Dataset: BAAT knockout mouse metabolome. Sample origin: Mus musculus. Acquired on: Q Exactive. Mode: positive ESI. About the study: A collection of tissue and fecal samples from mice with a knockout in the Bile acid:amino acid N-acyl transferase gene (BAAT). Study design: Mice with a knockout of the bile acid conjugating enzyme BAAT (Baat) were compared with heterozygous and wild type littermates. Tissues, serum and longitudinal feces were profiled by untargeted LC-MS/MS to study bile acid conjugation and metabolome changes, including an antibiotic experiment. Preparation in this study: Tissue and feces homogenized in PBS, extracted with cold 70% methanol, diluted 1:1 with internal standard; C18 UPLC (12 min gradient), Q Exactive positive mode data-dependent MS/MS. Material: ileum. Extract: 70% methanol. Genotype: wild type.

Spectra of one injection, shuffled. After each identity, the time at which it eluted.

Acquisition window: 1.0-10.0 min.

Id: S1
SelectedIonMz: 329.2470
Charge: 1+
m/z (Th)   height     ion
67.0542    39         C5H7+
79.0541    34         C6H7+
81.0698    46         C6H9+
93.0699    49         C7H9+
95.0854    30         C7H11+
105.0700   37         C8H9+
107.0857   29         C8H11+
109.1010   15         C8H13+
117.0697   22         C9H9+
119.0855   42         C9H11+
121.1012   29         C9H13+
131.0855   29         C10H11+
133.1009   28         C10H13+
135.1167   15         C10H15+
145.1010   32         C11H13+
147.1170   21         C11H15+
159.1167   16         C12H15+
161.1321   17         C12H17+
173.1320   16         C13H17+
175.1480   14         C13H19+
187.1480   12         C14H19+
329.2467   100        C22H33O2+ (precursor)
-> Composition C22H33O2+; not identified further. tR 8.5 min.

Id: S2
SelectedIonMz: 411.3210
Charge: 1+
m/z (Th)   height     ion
55.0544    5          C4H7+
69.0700    8          C5H9+
83.0604    20         C4H7N2+
84.0442    59         C4H6NO+
91.0619    7
101.0712   8          C4H9N2O+
129.0659   44         C5H9N2O2+
130.0499   100        C5H8NO3+
147.0761   29         C5H11N2O3+
316.9246   7
-> Ion C23H43N2O4+, likely [M+H]+ of C23H42N2O4; structure open. Class: Carboxylic acids and derivatives. tR 8.0 min.

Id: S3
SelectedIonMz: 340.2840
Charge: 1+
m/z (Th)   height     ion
55.0544    8          C4H7+
67.0541    12         C5H7+
69.0699    15         C5H9+
79.0543    8          C6H7+
81.0336    15         C5H5O+
81.0699    15         C6H9+
88.0995    7
93.0697    8          C7H9+
95.0857    8          C7H11+
107.0858   7          C8H11+
135.1161   8          C10H15+
151.1123   10         C10H15O+
172.9275   6
229.1919   7
277.2158   100        C18H29O2+ loss of C2H9NO
295.2264   12         C18H31O3+ loss of C2H7N
-> Ion C20H38NO3+, likely [M+NH4]+ of C20H34O3; structure open. tR 7.5 min.
Possible structures for C20H34O3 [M+NH4]+ (probability): ethyl 9-(5-pentylfuran-2-yl)nonanoate, CCCCCc1ccc(CCCCCCCCC(=O)OCC)o1: 0.30; 11-(5-pentylfuran-2-yl)undecanoic acid, CCCCCc1ccc(CCCCCCCCCCC(=O)O)o1: 0.04; other: 0.66

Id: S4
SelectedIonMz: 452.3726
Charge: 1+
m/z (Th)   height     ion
55.0545    7          C4H7+
57.0338    5          C3H5O+
60.0809    12         C3H10N+
69.0698    7          C5H9+
85.0283    100        C4H5O2+
452.3725   48         C27H50NO4+ (precursor)
-> Composition C27H50NO4+; not identified further. Class: Fatty Acyls. tR 7.4 min.

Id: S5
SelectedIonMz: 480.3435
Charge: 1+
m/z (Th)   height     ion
55.0545    13
57.0337    7
57.0701    6
60.0810    19
62.0602    24
67.0543    10
69.0699    16
71.0729    12
81.0699    10         C6H9+
83.0855    11         C6H11+
86.0963    82         C5H12N+
95.0855    8          C7H11+
97.1008    6
98.9840    15         H4O4P+
104.1069   100        C5H14NO+
124.9998   56         C2H6O4P+
181.0262   11         C5H10O5P+
184.0733   35         C5H15NO4P+
240.0984   6          C8H19NO5P+
308.2941   9          C20H38NO+
339.2888   79         C21H39O3+
480.3445   75         C24H51NO6P+ (precursor)
-> C24H50NO6P, [M+H]+: LPC O-16:1 or an isomer (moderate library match). The chain is known only by its carbons and double bonds. tR 7.7 min.

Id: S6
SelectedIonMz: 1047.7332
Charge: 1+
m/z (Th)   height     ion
60.0809    13         C3H10N+
71.0730    7
86.0963    52         C5H12N+
104.1069   93         C5H14NO+
124.9998   22         C2H6O4P+
125.9784   5
174.9219   5
184.0732   100        C5H15NO4P+
309.8584   5
424.6719   5
524.3720   57
565.0422   7
-> Composition C52H109N2O14P2+; not identified further. Class: Glycerophospholipids. tR 8.2 min.

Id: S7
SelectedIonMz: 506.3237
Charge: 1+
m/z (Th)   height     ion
55.0544    6          C4H7+
57.0336    6          C3H5O+
60.0808    18         C3H10N+
62.0603    10         C2H8NO+
67.0542    12         C5H7+
71.0729    6
81.0696    7          C6H9+
86.0963    90         C5H12N+
95.0853    9          C7H11+
98.9842    16         H4O4P+
104.1069   100        C5H14NO+
117.8575   6
124.9997   58         C2H6O4P+
181.0255   14         C5H10O5P+
184.0730   41         C5H15NO4P+
365.3052   17         C23H41O3+
-> Composition C25H49NO7P+; not identified further. Class: Glycerophospholipids. tR 7.9 min.

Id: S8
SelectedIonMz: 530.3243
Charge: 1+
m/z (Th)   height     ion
55.0544    8          C4H7+
57.0336    9          C3H5O+
57.0701    10         C4H9+
67.0543    20         C5H7+
69.0697    7          C5H9+
71.0855    8          C5H11+
79.0543    11         C6H7+
81.0697    21         C6H9+
85.1011    6          C6H13+
91.0540    13         C7H7+
93.0698    13         C7H9+
95.0853    12         C7H11+
98.9839    8          H4O4P+
105.0699   10         C8H9+
119.0855   8          C9H11+
121.1015   5          C9H13+
131.0849   6          C10H11+
189.1963   6
292.7333   5
313.2733   58         C19H37O3+
389.3044   100        C25H41O3+
449.2653   6          C22H42O7P+ loss of C5H7N
-> lysophosphatidylethanolamine; LPE 22:4; C27H48NO7P; [M+H]+. tR 7.7 min.

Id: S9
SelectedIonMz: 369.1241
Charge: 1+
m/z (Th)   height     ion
91.0652    8
95.0492    17         C6H7O+
152.0617   15         C12H8+•
153.0698   15         C12H9+
228.0931   5
233.0357   22         C12H10O3P+
251.0462   14         C12H12O4P+
327.0773   100        C18H16O4P+ loss of C3H6
369.1255   13         C21H22O4P+ (precursor)
-> Composition C21H22O4P+; not identified further. Class: Organic phosphoric acids and derivatives. tR 7.9 min.

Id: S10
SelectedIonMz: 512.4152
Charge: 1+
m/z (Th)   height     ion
57.0701    4          C4H9+
87.0437    4          C4H7O2+
89.0596    100        C4H9O2+
133.0857   48         C6H13O3+
177.1119   14         C8H17O4+
327.2008   47         C14H31O8+
339.2897   7
340.2930   5
-> Ion C26H58NO8+, likely [M+NH4]+ of C26H54O8; structure open. tR 8.2 min.
Possible structures for C26H54O8 [M+NH4]+ (probability): Dodecylheptaglycol, CCCCCCCCCCCCOCCOCCOCCOCCOCCOCCOCCO: 0.30; CCCCCCCCCCC(C)OCCOCCOCCOCCOCCOCCOCCO (in silico): 0.05; other: 0.65

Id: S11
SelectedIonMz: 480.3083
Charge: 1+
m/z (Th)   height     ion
60.0809    22         C3H10N+
62.0602    4          C2H8NO+
71.0729    12
86.0963    91         C5H12N+
98.9842    10         H4O4P+
104.1069   100        C5H14NO+
124.9998   61         C2H6O4P+
181.0260   14         C5H10O5P+
184.0732   39         C5H15NO4P+
240.0990   7          C8H19NO5P+
339.2885   15         C21H39O3+
-> Composition C23H47NO7P+; not identified further. tR 7.7 min.

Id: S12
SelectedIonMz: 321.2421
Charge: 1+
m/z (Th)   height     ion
57.8934    6
69.0700    7          C5H9+
81.0698    7          C6H9+
93.0694    7          C7H9+
95.0853    13         C7H11+
107.0854   12         C8H11+
109.0648   10         C7H9O+
123.0802   42         C8H11O+
153.1176   6
179.1427   43         C12H19O+
198.0368   6
211.9528   6
265.1794   13         C16H25O3+ loss of C4H8
321.2417   100        C20H33O3+ (precursor)
-> Composition C20H33O3+; not identified further. tR 7.4 min.

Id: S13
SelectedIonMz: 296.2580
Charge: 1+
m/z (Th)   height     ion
55.0546    7          C4H7+
58.0653    49         C3H8N+
67.0545    22         C5H7+
69.0700    15         C5H9+
71.0493    25         C4H7O+
72.0808    46         C4H10N+
74.0963    11         C4H12N+
79.0546    17         C6H7+
81.0700    30         C6H9+
86.0963    11         C5H12N+
90.0913    44         C4H12NO+
91.0543    10         C7H7+
91.0615    13
93.0700    16         C7H9+
95.0858    30         C7H11+
107.0854   7          C8H11+
119.0856   6          C9H11+
127.9529   8
135.1174   10         C10H15+
211.9908   8
226.2159   14         C14H28NO+ loss of C4H6O
296.2581   100        C18H34NO2+ (precursor)
-> Composition C18H34NO2+; not identified further. tR 7.4 min.

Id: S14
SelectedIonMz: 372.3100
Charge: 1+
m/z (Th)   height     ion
55.0544    31
57.0700    10
67.0542    99
69.0699    33
79.0541    19         C6H7+
81.0698    100        C6H9+
83.0853    20         C6H11+
93.0697    25         C7H9+
95.0854    89         C7H11+
97.1011    14         C7H13+
107.0856   19         C8H11+
109.1011   38         C8H13+
119.0855   12         C9H11+
121.1011   21         C9H13+
123.1166   20         C9H15+
133.1012   13         C10H13+
149.1324   11         C11H17+
161.1322   14         C12H17+
163.1483   10         C12H19+
245.2260   57         C18H29+
263.2365   61         C18H31O+
337.2730   47         C21H37O3+ loss of H2O + NH3
-> C21H38O4, [M+NH4]+: MG 18:2 or an isomer (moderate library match). (monoacylglycerol). tR 8.3 min.

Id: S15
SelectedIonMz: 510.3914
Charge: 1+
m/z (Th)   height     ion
60.0809    9          C3H10N+
71.0726    4
86.0964    24         C5H12N+
98.9843    4
104.1068   100        C5H14NO+
124.9995   9          C2H6O4P+
127.9057   4
155.0101   4
184.0731   21         C5H15NO4P+
416.1849   5
431.3049   4
510.3911   32         C26H57NO6P+ (precursor)
-> C26H56NO6P, seen as [M+H]+: LPC O-18:0. Branching and the place of the chain on the backbone are not determined. Belongs to ether lysophosphatidylcholine. tR 8.4 min.

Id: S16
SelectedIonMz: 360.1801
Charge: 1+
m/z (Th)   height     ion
58.0652    6
105.0334   88         C7H5O+
163.0751   100        C10H11O2+
-> Tentative composition C20H26NO5+. Class: Benzene and substituted derivatives. tR 7.5 min.

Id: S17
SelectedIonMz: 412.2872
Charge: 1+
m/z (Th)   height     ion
56.0497    31         C3H6N+
61.0109    15         C2H5S+
67.0543    11         C5H7+
81.0698    10         C6H9+
91.0539    5          C7H7+
95.0852    10         C7H11+
102.0550   5          C4H8NO2+
104.0527   67         C4H10NS+
113.0001   5
133.0314   31         C5H9O2S+
150.0583   100        C5H12NO2S+
364.2841   10         C22H38NO3+ loss of CH4S
412.2928   6
-> [M+H]+ of FA 18:2 amide of methionine, C23H41NO3S; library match, given at the level the spectrum supports. The chain is known only by its carbons and double bonds. tR 8.4 min.

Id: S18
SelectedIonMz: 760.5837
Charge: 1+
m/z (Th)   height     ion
86.0962    23         C5H12N+
124.9996   17         C2H6O4P+
184.0732   100        C5H15NO4P+
-> Fragments are those of a phosphatidylcholine. Mass fits PC 34:1, C42H82NO8P, as [M+H]+. tR 8.3 min.

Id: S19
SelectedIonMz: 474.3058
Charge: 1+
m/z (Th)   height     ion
55.0545    94         C4H7+
59.0493    6          C3H7O+
71.0490    13         C4H7O+
83.0490    30         C5H7O+
83.0854    81         C6H11+
101.0596   70         C5H9O2+
111.0440   82         C6H7O2+
119.0851   5          C9H11+
129.0545   67         C6H9O3+
141.0908   9          C8H13O2+
147.0652   46         C6H11O4+
147.1167   4          C11H15+
211.1326   44         C12H19O3+
229.1432   42         C12H21O4+
311.2213   4          C18H31O4+
329.2321   12         C18H33O5+
339.1803   7
357.1902   14         C18H29O7+
439.2688   24         C24H39O7+ loss of H2O + NH3
457.2787   100        C24H41O8+ loss of NH3
-> Ion C24H44NO8+, likely [M+NH4]+ of C24H40O8; structure open. tR 7.5 min.
Possible structures for C24H40O8 [M+NH4]+ (probability): O=C1CCCCC(=O)OCCCCCCOC(=O)CCCCC(=O)OCCCCCCO1 (in silico): 0.20; other: 0.80

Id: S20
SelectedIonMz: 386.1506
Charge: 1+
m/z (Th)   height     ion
84.8840    6
95.0493    8          C6H7O+
152.0616   14
153.0697   13         C12H9+
172.9314   4
195.9209   5
233.0359   18         C12H10O3P+
251.0481   11
294.1353   5
300.6736   5
327.0770   100        C18H16O4P+ loss of C3H9N
342.3853   5
369.1234   43         C21H22O4P+ loss of NH3
-> Ion C21H25NO4P+, likely [M+NH4]+ of C21H21O4P; structure open. Class: Organic phosphoric acids and derivatives. tR 7.9 min.
Possible structures for C21H21O4P [M+NH4]+ (probability): 2-Isopropylphenyl diphenyl phosphate, CC(C)c1ccccc1OP(=O)(Oc1ccccc1)Oc1ccccc1: 0.18; diphenyl (4-propan-2-ylphenyl) phosphate, CC(C)c1ccc(OP(=O)(Oc2ccccc2)Oc2ccccc2)cc1: 0.05; other: 0.77
